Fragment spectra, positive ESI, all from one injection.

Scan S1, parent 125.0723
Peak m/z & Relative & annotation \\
125.0704 & 547 & C6H9N2O+ (precursor) \\
110.0865 & 55 &  \\
110.0503 & 54 &  \\
108.0614 & 113 &  \\
107.0573 & 60 &  \\
95.0578 & 108 &  \\
84.0639 & 333 &  \\
84.0452 & 379 & C4H6NO+ (loss of C2H3N) \\
83.0608 & 209 & C4H7N2+ (loss of C2H2O) \\
82.0517 & 22 &  \\
67.0167 & 52 & C4H3O+ (loss of C2H6N2) \\
56.0498 & 93 & C3H6N+ (loss of C3H3NO) \\
55.0540 & 107 & C4H7+ (loss of C2H2N2O) \\
44.0130 & 109 & CH2NO+ (loss of C5H7N) \\
43.0173 & 108 & C2H3O+ (loss of C4H6N2) \\
42.0345 & 1000 & C2H4N+ (loss of C4H5NO) \\
41.0392 & 136 & C3H5+ (loss of C3H4N2O) \\
ID: Ion formula C6H9N2O+; adduct and structure open. tR 119.3 min.

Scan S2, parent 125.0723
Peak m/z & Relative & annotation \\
125.0691 & 179 &  \\
110.0672 & 76 &  \\
108.0808 & 28 &  \\
108.0534 & 81 &  \\
107.0609 & 28 &  \\
98.0923 & 29 &  \\
84.0615 & 216 &  \\
84.0443 & 1000 & C4H6NO+ (loss of C2H3N) \\
83.0600 & 35 &  \\
66.0351 & 107 &  \\
57.0692 & 52 & C4H9+ (loss of C2N2O) \\
55.0551 & 133 & C4H7+ (loss of C2H2N2O) \\
53.0249 & 107 &  \\
44.0134 & 68 & CH2NO+ (loss of C5H7N) \\
43.0373 & 68 &  \\
42.0342 & 249 & C2H4N+ (loss of C4H5NO) \\
ID: Ion formula C6H9N2O+; adduct and structure open. tR 119.3 min.

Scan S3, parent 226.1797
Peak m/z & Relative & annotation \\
185.1049 & 145 &  \\
180.8286 & 93 &  \\
180.0952 & 35 &  \\
173.1126 & 156 &  \\
170.9779 & 131 &  \\
163.1795 & 38 &  \\
163.1438 & 522 &  \\
149.1656 & 21 &  \\
149.1320 & 275 & C11H17+ (loss of C2H7NO2) \\
128.1420 & 795 &  \\
117.8708 & 127 &  \\
107.0832 & 213 &  \\
97.0966 & 53 &  \\
95.0859 & 680 & C7H11+ \\
93.1180 & 26 &  \\
93.1045 & 56 &  \\
93.0704 & 1000 & C7H9+ \\
86.1171 & 23 &  \\
86.0949 & 351 &  \\
83.0848 & 592 & C6H11+ \\
81.0683 & 341 &  \\
79.0536 & 361 & C6H7+ \\
67.0544 & 794 & C5H7+ \\
57.0698 & 714 & C4H9+ \\
ID: Ion formula C13H24NO2+; adduct and structure open. tR 119.4 min.

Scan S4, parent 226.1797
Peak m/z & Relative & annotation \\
180.1019 & 316 &  \\
163.1870 & 58 &  \\
163.1440 & 160 &  \\
144.1395 & 75 &  \\
135.1168 & 30 &  \\
125.0919 & 292 &  \\
124.1090 & 171 &  \\
121.1031 & 110 &  \\
107.0831 & 648 &  \\
97.1005 & 501 & C7H13+ \\
97.0627 & 801 &  \\
95.0859 & 1000 & C7H11+ \\
93.0695 & 690 & C7H9+ \\
91.0524 & 255 &  \\
83.0854 & 724 & C6H11+ \\
81.0782 & 124 &  \\
79.0545 & 963 & C6H7+ \\
73.0735 & 28 &  \\
73.0388 & 640 &  \\
69.0684 & 174 &  \\
67.0532 & 860 & C5H7+ \\
55.0551 & 667 & C4H7+ \\
41.0383 & 266 & C3H5+ \\
ID: Ion formula C13H24NO2+; adduct and structure open. tR 119.4 min.

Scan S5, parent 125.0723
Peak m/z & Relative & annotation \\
125.0698 & 194 & C6H9N2O+ (precursor) \\
108.0454 & 39 &  \\
97.0651 & 153 &  \\
84.1096 & 34 &  \\
84.0633 & 277 &  \\
84.0444 & 1000 & C4H6NO+ (loss of C2H3N) \\
77.0371 & 57 &  \\
59.0607 & 145 & C2H7N2+ (loss of C4H2O) \\
53.0390 & 288 & C4H5+ (loss of C2H4N2O) \\
43.0174 & 325 & C2H3O+ (loss of C4H6N2) \\
42.0346 & 765 & C2H4N+ (loss of C4H5NO) \\
ID: Ion formula C6H9N2O+; adduct and structure open. tR 119.5 min.

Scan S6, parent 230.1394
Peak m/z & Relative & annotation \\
230.1408 & 1000 & C12H16N5+ (precursor) \\
213.1131 & 42 & C12H13N4+ (loss of NH3) \\
212.0882 & 30 &  \\
189.1096 & 86 &  \\
172.0857 & 173 & C10H10N3+ (loss of C2H6N2) \\
149.0816 & 150 & C7H9N4+ (loss of C5H7N) \\
148.0852 & 137 &  \\
131.0612 & 25 & C8H7N2+ (loss of C4H9N3) \\
124.0859 & 296 & C6H10N3+ \\
108.1251 & 7 &  \\
107.0595 & 113 & C6H7N2+ \\
82.0655 & 249 & C5H8N+ \\
57.0699 & 87 & C4H9+ \\
42.0346 & 90 & C2H4N+ \\
ID: Ion formula C12H16N5+; adduct and structure open. tR 119.6 min.

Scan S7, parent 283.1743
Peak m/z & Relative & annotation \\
248.1976 & 75 &  \\
239.1601 & 48 &  \\
226.0386 & 24 &  \\
177.0863 & 89 &  \\
133.0851 & 270 & C6H13O3+ \\
125.0932 & 42 &  \\
123.0656 & 57 & C4H11O4+ \\
113.0681 & 50 &  \\
109.0647 & 58 & C7H9O+ \\
89.0601 & 496 & C4H9O2+ \\
83.0859 & 62 & C6H11+ \\
57.0690 & 30 &  \\
45.0341 & 1000 & C2H5O+ \\
ID: [M+H]+ of C12H26O7: Hexaethylene glycol, OCCOCCOCCOCCOCCOCCO, or an isomer much like it. Class: Organooxygen compounds. tR 119.6 min.
Candidates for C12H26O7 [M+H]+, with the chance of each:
0.47 Hexaethylene glycol, OCCOCCOCCOCCOCCOCCO
0.53 none of these

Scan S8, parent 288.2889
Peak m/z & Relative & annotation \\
288.2879 & 1000 & C17H38NO2+ (precursor) \\
271.2786 & 59 &  \\
228.1984 & 32 &  \\
111.0818 & 25 &  \\
106.0858 & 242 &  \\
104.0703 & 18 &  \\
85.0993 & 104 &  \\
77.8849 & 7 &  \\
70.0633 & 65 &  \\
57.0701 & 217 & C4H9+ \\
42.0343 & 24 &  \\
ID: Ion formula C17H38NO2+; adduct and structure open. tR 119.7 min.

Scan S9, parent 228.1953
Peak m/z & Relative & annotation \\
228.1977 & 248 & C13H26NO2+ (precursor) \\
211.1838 & 588 &  \\
185.1324 & 161 &  \\
157.0981 & 82 &  \\
133.0995 & 297 &  \\
109.1003 & 1000 & C8H13+ \\
97.1004 & 147 & C7H13+ \\
97.0614 & 246 &  \\
95.0849 & 848 & C7H11+ \\
93.0684 & 757 &  \\
85.0654 & 385 & C5H9O+ \\
83.0822 & 211 &  \\
81.0702 & 310 & C6H9+ \\
67.0538 & 518 & C5H7+ \\
59.0823 & 40 &  \\
59.0488 & 538 & C3H7O+ \\
55.0190 & 323 &  \\
45.0435 & 93 &  \\
43.0175 & 181 & C2H3O+ \\
ID: Ion formula C13H26NO2+; adduct and structure open. tR 119.7 min.

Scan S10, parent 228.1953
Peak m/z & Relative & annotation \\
210.2183 & 231 &  \\
164.1553 & 59 &  \\
147.1152 & 302 &  \\
119.0836 & 344 &  \\
109.1011 & 298 & C8H13+ \\
95.0855 & 1000 & C7H11+ \\
93.0703 & 611 & C7H9+ \\
85.0632 & 154 &  \\
83.0845 & 364 & C6H11+ \\
81.0689 & 602 & C6H9+ \\
79.0509 & 502 &  \\
73.0278 & 149 & C3H5O2+ \\
70.0535 & 22 &  \\
70.0288 & 154 & C3H4NO+ \\
69.0698 & 550 & C5H9+ \\
67.0554 & 255 &  \\
57.0712 & 501 &  \\
55.0536 & 415 & C4H7+ \\
ID: Ion formula C13H26NO2+; adduct and structure open. tR 119.7 min.
Candidates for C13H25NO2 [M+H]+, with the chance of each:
0.16 13-aminotridec-8-enoic acid, NCCCCC=CCCCCCCC(=O)O
0.06 amino (E)-tridec-2-enoate, CCCCCCCCCCC=CC(=O)ON
0.78 none of these

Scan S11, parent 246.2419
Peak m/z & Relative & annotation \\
246.2407 & 1000 & C14H32NO2+ (precursor) \\
228.2309 & 362 & C14H30NO+ (loss of H2O) \\
228.1876 & 47 &  \\
129.0723 & 96 &  \\
124.0881 & 445 &  \\
106.0855 & 472 &  \\
88.0746 & 270 &  \\
71.0857 & 33 & C5H11+ \\
70.0658 & 182 &  \\
62.0601 & 162 &  \\
57.0690 & 277 & C4H9+ \\
43.0541 & 140 & C3H7+ \\
42.0343 & 133 &  \\
ID: Ion formula C14H32NO2+; adduct and structure open. tR 119.7 min.

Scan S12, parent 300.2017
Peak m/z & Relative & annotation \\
283.1732 & 67 & C12H27O7+ (loss of NH3) \\
133.0873 & 203 &  \\
115.0552 & 166 &  \\
100.0759 & 62 &  \\
89.0596 & 1000 & C4H9O2+ (piece *CCOCCO) \\
73.0488 & 28 &  \\
45.0342 & 580 & C2H5O+ \\
ID: [M+NH4]+ of C12H26O7: Hexaethylene glycol, OCCOCCOCCOCCOCCOCCO. tR 119.8 min.
Candidates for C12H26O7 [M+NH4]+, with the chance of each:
0.90 Hexaethylene glycol, OCCOCCOCCOCCOCCOCCO
0.10 none of these

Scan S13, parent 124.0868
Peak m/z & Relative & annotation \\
124.0873 & 676 & C6H10N3+ (precursor) \\
107.0600 & 148 & C6H7N2+ (loss of NH3) \\
84.0438 & 45 &  \\
83.0610 & 596 & C4H7N2+ (loss of C2H3N) \\
81.0678 & 51 &  \\
66.0337 & 23 &  \\
42.0341 & 1000 & C2H4N+ (loss of C4H6N2) \\
ID: Ion formula C6H10N3+; adduct and structure open. tR 119.8 min.

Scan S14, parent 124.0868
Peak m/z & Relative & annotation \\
124.0868 & 1000 & C6H10N3+ (precursor) \\
107.0591 & 102 &  \\
97.0276 & 36 &  \\
83.0604 & 436 & C4H7N2+ (loss of C2H3N) \\
80.0489 & 33 & C5H6N+ (loss of CH4N2) \\
66.0345 & 44 & C4H4N+ (loss of C2H6N2) \\
43.0366 & 32 &  \\
42.0343 & 740 & C2H4N+ (loss of C4H6N2) \\
ID: Ion formula C6H10N3+; adduct and structure open. tR 119.8 min.

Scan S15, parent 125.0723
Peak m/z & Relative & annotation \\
125.0700 & 204 & C6H9N2O+ (precursor) \\
108.0816 & 29 &  \\
107.0602 & 71 & C6H7N2+ (loss of H2O) \\
97.0760 & 85 & C5H9N2+ (loss of CO) \\
95.0586 & 92 &  \\
84.0640 & 338 &  \\
84.0445 & 1000 & C4H6NO+ (loss of C2H3N) \\
68.0478 & 127 &  \\
67.0184 & 164 & C4H3O+ (loss of C2H6N2) \\
58.0646 & 175 & C3H8N+ (loss of C3HNO) \\
43.0354 & 206 &  \\
43.0188 & 102 & C2H3O+ (loss of C4H6N2) \\
42.0343 & 688 & C2H4N+ (loss of C4H5NO) \\
41.0386 & 149 & C3H5+ (loss of C3H4N2O) \\
ID: Ion formula C6H9N2O+; adduct and structure open. tR 119.9 min.

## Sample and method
Organism: Homo sapiens
Acquired on: 6545 Q-TOF LC/MS
Study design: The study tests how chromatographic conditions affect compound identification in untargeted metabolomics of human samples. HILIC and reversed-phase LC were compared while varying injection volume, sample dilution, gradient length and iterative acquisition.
Dose: 8 uL injection
Study: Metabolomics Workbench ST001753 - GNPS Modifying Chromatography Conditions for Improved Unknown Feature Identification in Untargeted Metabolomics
Keywords: GNPS
